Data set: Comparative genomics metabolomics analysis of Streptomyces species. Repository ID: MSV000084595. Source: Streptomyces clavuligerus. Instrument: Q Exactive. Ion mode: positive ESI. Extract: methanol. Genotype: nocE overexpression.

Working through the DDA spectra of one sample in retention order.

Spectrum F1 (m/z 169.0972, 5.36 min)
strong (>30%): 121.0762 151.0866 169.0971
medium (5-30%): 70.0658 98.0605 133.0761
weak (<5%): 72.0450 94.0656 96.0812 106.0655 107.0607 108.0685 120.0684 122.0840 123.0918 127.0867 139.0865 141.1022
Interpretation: Fragment formulas: 151.0866 C8H11N2O+, 133.0761 C8H9N2+, 121.0762 C7H9N2+, 70.0658 C4H8N+. Ion C8H13N2O2+, likely [M+H]+ of C8H12N2O2; structure open.
Chance of each structure for C8H12N2O2 [M+H]+: 2-[5-(2-hydroxyethyl)pyrazin-2-yl]ethanol, OCCc1cnc(CCO)cn1 (0.24); 2-[6-(2-hydroxyethyl)pyrazin-2-yl]ethanol, OCCc1cncc(CCO)n1 (0.15); 2-[3-(2-hydroxyethyl)pyrazin-2-yl]ethanol, OCCc1nccnc1CCO (0.04); none of these (0.57)

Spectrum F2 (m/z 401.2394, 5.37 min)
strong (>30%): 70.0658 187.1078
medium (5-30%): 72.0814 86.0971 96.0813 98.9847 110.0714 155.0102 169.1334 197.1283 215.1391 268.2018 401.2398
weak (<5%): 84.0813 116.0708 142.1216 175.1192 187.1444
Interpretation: Fragment formulas: 187.1078 C8H15N2O3+, 86.0971 C5H12N+, 70.0658 C4H8N+. Ion C18H33N4O6+, likely [M+H]+ of C18H32N4O6; structure open. Class: Polypeptides.
Chance of each structure for C18H32N4O6 [M+H]+: CC(C)CC(N)C(=O)NC(C(=O)N1CCCC1C(=O)NC(C)C(=O)O)C(C)O (in silico) (0.07); CCC(C)C(N)C(=O)NC(C(=O)N1CCCC1C(=O)NC(C)C(=O)O)C(C)O (in silico) (0.03); none of these (0.90)

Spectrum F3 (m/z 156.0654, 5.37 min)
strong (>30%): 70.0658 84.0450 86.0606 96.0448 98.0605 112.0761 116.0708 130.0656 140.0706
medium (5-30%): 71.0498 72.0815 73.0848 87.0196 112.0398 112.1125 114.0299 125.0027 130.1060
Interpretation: Fragments: 112.0761 C6H10NO+, 98.0605 C5H8NO+, 86.0606 C4H8NO+. The ion is C7H10NO3+.

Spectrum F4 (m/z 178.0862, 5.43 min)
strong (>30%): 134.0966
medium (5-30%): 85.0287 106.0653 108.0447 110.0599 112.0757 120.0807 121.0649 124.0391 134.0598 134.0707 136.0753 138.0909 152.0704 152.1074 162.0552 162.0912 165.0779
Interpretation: The ion is C10H12NO2+.

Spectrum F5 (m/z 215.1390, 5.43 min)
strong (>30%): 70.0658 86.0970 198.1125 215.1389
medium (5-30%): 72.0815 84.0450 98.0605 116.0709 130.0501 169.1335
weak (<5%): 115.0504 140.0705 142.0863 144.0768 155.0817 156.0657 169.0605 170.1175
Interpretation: Peaks explained: 198.1125 C10H16NO3+, 116.0709 C5H10NO2+, 98.0605 C5H8NO+, 86.0970 C5H12N+, 84.0450 C4H6NO+, 70.0658 C4H8N+. Ion C10H19N2O3+, likely [M+H]+ of C10H18N2O3; structure open.
Chance of each structure for C10H18N2O3 [M+H]+: 2-amino-5-oxo-5-piperidin-1-ylpentanoic acid, NC(CCC(=O)N1CCCCC1)C(=O)O (in silico) (0.13); none of these (0.87)
